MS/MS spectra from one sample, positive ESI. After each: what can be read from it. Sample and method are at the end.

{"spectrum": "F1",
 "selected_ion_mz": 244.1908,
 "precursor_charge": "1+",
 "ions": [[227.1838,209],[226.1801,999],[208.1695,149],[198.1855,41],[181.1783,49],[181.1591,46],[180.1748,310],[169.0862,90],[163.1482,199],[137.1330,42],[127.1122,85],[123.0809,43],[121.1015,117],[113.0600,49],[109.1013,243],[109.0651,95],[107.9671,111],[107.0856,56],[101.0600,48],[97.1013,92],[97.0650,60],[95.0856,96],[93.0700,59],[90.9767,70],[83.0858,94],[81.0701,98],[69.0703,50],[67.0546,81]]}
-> Likely formula C13H25NO3 ([M+H]+, ion C13H26NO3+). Estimated probability 0.84. RT 239 s.
Peak formulas, by exact mass: 226.1801 = C13H24NO2+ loss of H2O; 208.1695 = C13H22NO+ loss of 2 H2O; 198.1855 = C12H24NO+ loss of CH2O2; 181.1591 = C12H21O+ loss of CH5NO2; 180.1748 = C12H22N+ loss of CH2O2 + H2O; 163.1482 = C12H19+ loss of CH7NO3; 137.1330 = C10H17+ loss of C3H9NO3; 127.1122 = C8H15O+ loss of C5H11NO2; 123.0809 = C8H11O+ loss of C5H15NO2; 121.1015 = C9H13+ loss of C4H13NO3; 113.0600 = C6H9O2+ loss of C7H17NO; 109.1013 = C8H13+ loss of C5H13NO3; 109.0651 = C7H9O+ loss of C6H17NO2; 107.0856 = C8H11+ loss of C5H15NO3; 101.0600 = C5H9O2+ loss of C8H17NO; 97.1013 = C7H13+ loss of C6H13NO3; 97.0650 = C6H9O+ loss of C7H17NO2; 95.0856 = C7H11+ loss of C6H15NO3; 93.0700 = C7H9+ loss of C6H17NO3; 83.0858 = C6H11+ loss of C7H15NO3; 81.0701 = C6H9+ loss of C7H17NO3; 69.0703 = C5H9+ loss of C8H17NO3; 67.0546 = C5H7+ loss of C8H19NO3

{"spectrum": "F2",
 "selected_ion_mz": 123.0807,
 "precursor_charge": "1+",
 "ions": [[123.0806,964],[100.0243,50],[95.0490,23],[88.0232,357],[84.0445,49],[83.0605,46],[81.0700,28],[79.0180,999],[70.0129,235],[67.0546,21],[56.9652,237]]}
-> Likely formula C8H10O ([M+H]+, ion C8H11O+). Estimated probability 0.99. RT 240 s.
Peak formulas, by exact mass: 123.0806 = C8H11O+ precursor; 79.0180 = C5H3O+ loss of C3H8

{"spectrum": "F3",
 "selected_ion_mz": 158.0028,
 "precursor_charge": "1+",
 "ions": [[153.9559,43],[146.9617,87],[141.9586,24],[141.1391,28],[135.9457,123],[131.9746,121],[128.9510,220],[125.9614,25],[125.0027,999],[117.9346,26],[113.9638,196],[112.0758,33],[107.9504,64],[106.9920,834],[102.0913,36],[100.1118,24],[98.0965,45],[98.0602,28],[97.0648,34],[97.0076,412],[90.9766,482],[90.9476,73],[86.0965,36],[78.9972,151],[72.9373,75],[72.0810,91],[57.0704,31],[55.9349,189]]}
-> No annotation. RT 235 s.

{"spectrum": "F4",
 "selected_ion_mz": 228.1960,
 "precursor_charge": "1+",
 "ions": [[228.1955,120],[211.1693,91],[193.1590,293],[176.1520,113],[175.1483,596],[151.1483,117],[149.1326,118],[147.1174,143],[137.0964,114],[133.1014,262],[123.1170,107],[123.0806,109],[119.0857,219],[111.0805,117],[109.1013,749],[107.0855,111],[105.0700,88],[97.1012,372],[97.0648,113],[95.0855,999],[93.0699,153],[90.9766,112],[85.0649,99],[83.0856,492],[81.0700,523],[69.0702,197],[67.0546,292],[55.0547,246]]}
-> The ion is C13H26NO2+. Class: Fatty Acyls. Estimated probability 1.00. RT 239 s.
Peak formulas, by exact mass: 228.1955 = C13H26NO2+ precursor; 211.1693 = C13H23O2+ loss of NH3; 193.1590 = C13H21O+ loss of H2O + NH3; 175.1483 = C13H19+ loss of 2 H2O + NH3; 151.1483 = C11H19+ loss of C2H7NO2; 149.1326 = C11H17+ loss of C2H9NO2; 147.1174 = C11H15+ loss of C2H11NO2; 133.1014 = C10H13+ loss of C3H13NO2; 123.1170 = C9H15+ loss of C4H11NO2; 123.0806 = C8H11O+ loss of C5H15NO; 119.0857 = C9H11+ loss of C4H15NO2; 111.0805 = C7H11O+ loss of C6H15NO; 109.1013 = C8H13+ loss of C5H13NO2; 107.0855 = C8H11+ loss of C5H15NO2; 105.0700 = C8H9+ loss of C5H17NO2; 97.1012 = C7H13+ loss of C6H13NO2; 97.0648 = C6H9O+ loss of C7H17NO; 95.0855 = C7H11+ loss of C6H15NO2; 93.0699 = C7H9+ loss of C6H17NO2; 85.0649 = C5H9O+ loss of C8H17NO; 83.0856 = C6H11+ loss of C7H15NO2; 81.0700 = C6H9+ loss of C7H17NO2; 69.0702 = C5H9+ loss of C8H17NO2; 67.0546 = C5H7+ loss of C8H19NO2; 55.0547 = C4H7+ loss of C9H19NO2

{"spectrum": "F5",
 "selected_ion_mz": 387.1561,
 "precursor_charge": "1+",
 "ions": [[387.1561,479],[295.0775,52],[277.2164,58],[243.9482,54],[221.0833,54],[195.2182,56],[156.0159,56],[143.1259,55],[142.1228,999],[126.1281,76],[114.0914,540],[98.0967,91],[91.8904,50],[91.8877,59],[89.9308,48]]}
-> Likely formula C21H26N2OS2 ([M+H]+, ion C21H27N2OS2+). Estimated probability 0.97. RT 233 s.
Possible structures for C21H26N2OS2 [M+H]+ (probability): 25% mesoridazine, CN1CCCCC1CCN1c2ccccc2Sc2ccc([S+](C)[O-])cc21; 14% CSc1ccc2c(c1)N(CCC1CCC(O)CN1C)c1ccccc1S2 (in silico); 6% CSc1ccc2c(c1)N(CCC1CCCCN1C)c1ccccc1[S+]2[O-]; 6% CSc1ccc2c(c1)N(CCC1CCCC[N+]1(C)[O-])c1ccccc1S2; 49% not listed
Peak formulas, by exact mass: 387.1561 = C21H27N2OS2+ precursor; 142.1228 = C8H16NO+; 126.1281 = C8H16N+; 114.0914 = C6H12NO+; 98.0967 = C6H12N+

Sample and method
Sample origin: Homo sapiens
MS platform: Q Exactive
Run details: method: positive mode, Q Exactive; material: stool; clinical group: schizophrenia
Project: Schizophrenia and aging study
